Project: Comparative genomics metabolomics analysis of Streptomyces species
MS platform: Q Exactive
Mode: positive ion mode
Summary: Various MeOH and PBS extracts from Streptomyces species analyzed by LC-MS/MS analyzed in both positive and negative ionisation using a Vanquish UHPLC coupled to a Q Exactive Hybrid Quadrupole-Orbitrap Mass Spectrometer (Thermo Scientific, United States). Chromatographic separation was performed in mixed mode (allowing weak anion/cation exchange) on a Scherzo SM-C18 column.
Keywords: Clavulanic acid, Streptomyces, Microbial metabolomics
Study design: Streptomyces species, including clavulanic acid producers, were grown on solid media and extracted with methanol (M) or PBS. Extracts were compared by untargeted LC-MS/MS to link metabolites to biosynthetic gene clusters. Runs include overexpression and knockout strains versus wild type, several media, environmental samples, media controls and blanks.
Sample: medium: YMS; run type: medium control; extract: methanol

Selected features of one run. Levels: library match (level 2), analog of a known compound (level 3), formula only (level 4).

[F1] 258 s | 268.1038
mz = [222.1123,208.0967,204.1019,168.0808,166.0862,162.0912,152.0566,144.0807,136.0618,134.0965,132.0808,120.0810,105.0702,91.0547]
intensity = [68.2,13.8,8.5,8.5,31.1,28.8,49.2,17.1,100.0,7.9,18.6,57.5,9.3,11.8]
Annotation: Ion C10H14N5O4+, likely [M+H]+ of C10H13N5O4; structure open. Estimated probability 0.91.

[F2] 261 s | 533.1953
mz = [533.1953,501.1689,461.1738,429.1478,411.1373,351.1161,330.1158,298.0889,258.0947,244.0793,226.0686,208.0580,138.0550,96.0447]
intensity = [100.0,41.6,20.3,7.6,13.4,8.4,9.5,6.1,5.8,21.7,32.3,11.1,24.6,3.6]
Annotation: Ion C20H34N2NaO13+, likely [M+Na]+ of C20H34N2O13; structure open. Likely class: Organooxygen compounds. Estimated probability 0.99.
Candidates for C20H34N2O13 [M+Na]+, with the chance of each: COC1OC(CO)C(OC2OC(CO)C(O)C(O)C2NC(C)=O)C(OC(C)C(=O)O)C1NC(C)=O (in silico) (0.18) | not listed (0.82)

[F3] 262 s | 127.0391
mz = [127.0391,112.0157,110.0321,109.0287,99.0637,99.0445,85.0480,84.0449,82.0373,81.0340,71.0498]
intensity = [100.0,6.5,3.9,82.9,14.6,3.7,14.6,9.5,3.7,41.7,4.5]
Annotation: Ion formula C6H7O3+; adduct and structure open. Estimated probability 1.00.

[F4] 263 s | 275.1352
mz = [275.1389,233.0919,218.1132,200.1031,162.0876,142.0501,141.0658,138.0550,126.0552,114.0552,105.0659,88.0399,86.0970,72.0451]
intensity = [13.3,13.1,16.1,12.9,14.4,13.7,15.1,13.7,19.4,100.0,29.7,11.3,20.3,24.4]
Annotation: Peaks explained: 114.0552 C5H8NO2+, 105.0659 C3H9N2O2+, 86.0970 C5H12N+, 72.0451 C3H6NO+. Ion C10H19N4O5+, likely [M+H]+ of C10H18N4O5; structure open. Estimated probability 0.93.

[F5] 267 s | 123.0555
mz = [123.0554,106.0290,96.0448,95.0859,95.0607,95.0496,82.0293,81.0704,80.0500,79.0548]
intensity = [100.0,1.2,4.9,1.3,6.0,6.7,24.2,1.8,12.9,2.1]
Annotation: Fragment formulas: 95.0607 C5H7N2+, 82.0293 C4H4NO+, 80.0500 C5H6N+. Ion formula C6H7N2O+; adduct and structure open. Estimated probability 1.00.

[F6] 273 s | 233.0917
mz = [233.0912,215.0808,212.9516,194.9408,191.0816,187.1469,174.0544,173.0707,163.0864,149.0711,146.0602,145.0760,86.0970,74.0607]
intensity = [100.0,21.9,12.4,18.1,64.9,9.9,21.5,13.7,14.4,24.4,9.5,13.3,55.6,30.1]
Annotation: Assigned ions: 191.0816 C10H11N2O2+, 74.0607 C3H8NO+. Ion formula C12H13N2O3+; adduct and structure open. Estimated probability 0.99.

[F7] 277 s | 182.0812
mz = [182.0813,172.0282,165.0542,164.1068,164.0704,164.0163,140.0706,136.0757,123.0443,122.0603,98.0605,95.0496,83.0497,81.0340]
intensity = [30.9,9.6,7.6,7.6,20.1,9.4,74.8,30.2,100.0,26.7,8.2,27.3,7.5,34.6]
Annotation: Ion formula C9H12NO3+; adduct and structure open. Estimated probability 0.99.

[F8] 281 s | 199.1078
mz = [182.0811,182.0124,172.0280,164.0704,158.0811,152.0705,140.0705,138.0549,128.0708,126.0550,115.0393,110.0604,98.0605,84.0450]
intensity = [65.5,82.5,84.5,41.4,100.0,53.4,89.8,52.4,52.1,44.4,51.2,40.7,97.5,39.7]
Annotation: Assigned ions: 182.0811 C9H12NO3+, 158.0811 C7H12NO3+, 152.0705 C8H10NO2+, 140.0705 C7H10NO2+, 138.0549 C7H8NO2+, 98.0605 C5H8NO+. Best ion formula, uncertain: C9H15N2O3+. Estimated probability 0.89.

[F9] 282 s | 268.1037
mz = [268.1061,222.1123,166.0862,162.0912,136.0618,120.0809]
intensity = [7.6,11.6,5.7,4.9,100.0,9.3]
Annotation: Peaks explained: 136.0618 C5H6N5+, 120.0809 C8H10N+. Ion C10H14N5O4+, likely [M+H]+ of C10H13N5O4; structure open. Estimated probability 0.81.

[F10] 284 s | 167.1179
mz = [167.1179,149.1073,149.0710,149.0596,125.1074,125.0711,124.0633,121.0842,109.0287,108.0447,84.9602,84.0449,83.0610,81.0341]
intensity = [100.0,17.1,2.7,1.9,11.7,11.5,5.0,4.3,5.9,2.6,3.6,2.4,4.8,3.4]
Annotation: Assigned ions: 149.1073 C9H13N2+, 125.1074 C7H13N2+. Ion C9H15N2O+, likely [M+H]+ of C9H14N2O; structure open. Estimated probability 0.96.
Candidates for C9H14N2O [M+H]+, with the chance of each: CCCCc1ncc(C(C)=O)[nH]1 (in silico) (0.07) | 1-[2-(2-methylpropyl)-1H-imidazol-5-yl]ethanone, CC(=O)c1cnc(CC(C)C)[nH]1 (0.04) | 1-[5-(2-methylpropyl)-1H-pyrazol-3-yl]ethanone, CC(=O)c1cc(CC(C)C)[nH]n1 (0.04) | not listed (0.85)

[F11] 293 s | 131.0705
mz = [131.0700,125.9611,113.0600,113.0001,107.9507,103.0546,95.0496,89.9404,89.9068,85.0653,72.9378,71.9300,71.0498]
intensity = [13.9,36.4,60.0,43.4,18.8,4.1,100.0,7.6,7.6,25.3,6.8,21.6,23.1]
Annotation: Fragment formulas: 113.0600 C6H9O2+, 95.0496 C6H7O+, 85.0653 C5H9O+. Ion C6H11O3+, likely [M+H]+ of C6H10O3; structure open. Estimated probability 0.93.

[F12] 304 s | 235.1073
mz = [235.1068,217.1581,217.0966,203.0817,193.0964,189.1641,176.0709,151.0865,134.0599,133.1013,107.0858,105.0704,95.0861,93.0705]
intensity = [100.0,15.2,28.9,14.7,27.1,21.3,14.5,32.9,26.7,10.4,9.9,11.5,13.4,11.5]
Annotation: Assigned ions: 217.0966 C12H13N2O2+, 203.0817 C11H11N2O2+, 176.0709 C10H10NO2+, 151.0865 C8H11N2O+, 134.0599 C8H8NO+, 95.0861 C7H11+. Ion formula C12H15N2O3+; adduct and structure open. Estimated probability 0.99.

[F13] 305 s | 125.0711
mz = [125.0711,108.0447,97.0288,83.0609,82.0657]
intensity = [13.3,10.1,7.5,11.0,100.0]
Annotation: Main product ions: 83.0609 C4H7N2+, 82.0657 C5H8N+. Ion formula C6H9N2O+; adduct and structure open. Estimated probability 1.00.

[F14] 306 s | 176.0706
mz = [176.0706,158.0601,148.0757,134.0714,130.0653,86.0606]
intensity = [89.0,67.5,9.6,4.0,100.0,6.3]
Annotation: Fragments: 158.0601 C10H8NO+, 148.0757 C9H10NO+, 130.0653 C9H8N+. Ion formula C10H10NO2+; adduct and structure open. Estimated probability 1.00.

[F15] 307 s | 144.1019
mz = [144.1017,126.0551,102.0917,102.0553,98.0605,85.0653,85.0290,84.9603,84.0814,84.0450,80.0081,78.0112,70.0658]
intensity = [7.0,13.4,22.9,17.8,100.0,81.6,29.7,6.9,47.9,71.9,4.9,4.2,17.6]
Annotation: Main product ions: 98.0605 C5H8NO+, 85.0653 C5H9O+, 84.0814 C5H10N+, 84.0450 C4H6NO+. Ion formula C7H14NO2+; adduct and structure open. Estimated probability 1.00.

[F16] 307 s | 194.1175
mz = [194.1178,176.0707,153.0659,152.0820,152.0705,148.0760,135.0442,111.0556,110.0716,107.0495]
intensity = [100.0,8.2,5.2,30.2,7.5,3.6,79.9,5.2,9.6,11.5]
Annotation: Peaks explained: 152.0705 C8H10NO2+, 135.0442 C8H7O2+, 107.0495 C7H7O+. Ion formula C11H16NO2+; adduct and structure open. Estimated probability 1.00.

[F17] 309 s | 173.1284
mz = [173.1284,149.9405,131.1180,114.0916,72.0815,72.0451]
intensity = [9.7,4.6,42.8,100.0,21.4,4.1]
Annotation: Fragment formulas: 131.1180 C6H15N2O+, 114.0916 C6H12NO+, 72.0815 C4H10N+, 72.0451 C3H6NO+. [M+H]+, C8H16N2O2, CC(=O)NCCCCNC(C)=O, N-(4-acetamidobutyl)acetamide [level 2]. Compound class: Carboxylic acids and derivatives.

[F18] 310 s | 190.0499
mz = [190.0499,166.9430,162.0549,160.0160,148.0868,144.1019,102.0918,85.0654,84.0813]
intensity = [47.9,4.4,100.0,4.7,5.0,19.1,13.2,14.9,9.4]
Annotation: Ion C10H8NO3+, likely [M+H]+ of C10H7NO3; structure open. Estimated probability 0.93.
Candidates for C10H7NO3 [M+H]+, with the chance of each: Kynurenic acid, O=C(O)c1cc(=O)c2ccccc2[nH]1 (0.29) | not listed (0.71)

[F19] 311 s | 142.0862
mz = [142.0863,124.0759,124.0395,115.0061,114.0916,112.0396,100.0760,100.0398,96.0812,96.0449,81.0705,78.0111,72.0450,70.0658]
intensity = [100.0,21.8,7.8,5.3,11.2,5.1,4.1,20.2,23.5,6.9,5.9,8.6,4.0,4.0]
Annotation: Assigned ions: 124.0759 C7H10NO+, 100.0398 C4H6NO2+, 96.0812 C6H10N+. Ion formula C7H12NO2+; adduct and structure open. Estimated probability 0.97.

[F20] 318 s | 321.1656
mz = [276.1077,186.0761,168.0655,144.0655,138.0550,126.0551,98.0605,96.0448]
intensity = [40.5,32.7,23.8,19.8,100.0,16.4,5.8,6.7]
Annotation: Main product ions: 276.1077 C11H18NO7+, 186.0761 C8H12NO4+, 168.0655 C8H10NO3+, 138.0550 C7H8NO2+. Ion formula C13H25N2O7+; adduct and structure open. Likely class: Organooxygen compounds. Estimated probability 1.00.
